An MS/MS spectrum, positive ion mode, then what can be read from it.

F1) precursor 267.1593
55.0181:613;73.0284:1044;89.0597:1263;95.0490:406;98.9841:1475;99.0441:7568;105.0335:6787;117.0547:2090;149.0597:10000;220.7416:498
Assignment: The ion is C15H23O4+. Retention time: 421 s.
Annotated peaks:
149.0597 = C9H9O2+
117.0547 = C5H9O3+
105.0335 = C7H5O+
99.0441 = C5H7O2+
95.0490 = C6H7O+
73.0284 = C3H5O2+
55.0181 = C3H3O+

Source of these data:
MS platform: Q Exactive
This injection: run type: blank
Dataset: Metabolome Dynamics after Trikafta Administration in Cystic Fibrosis
Keywords: Cystic fibrosis, TRIKAFTA
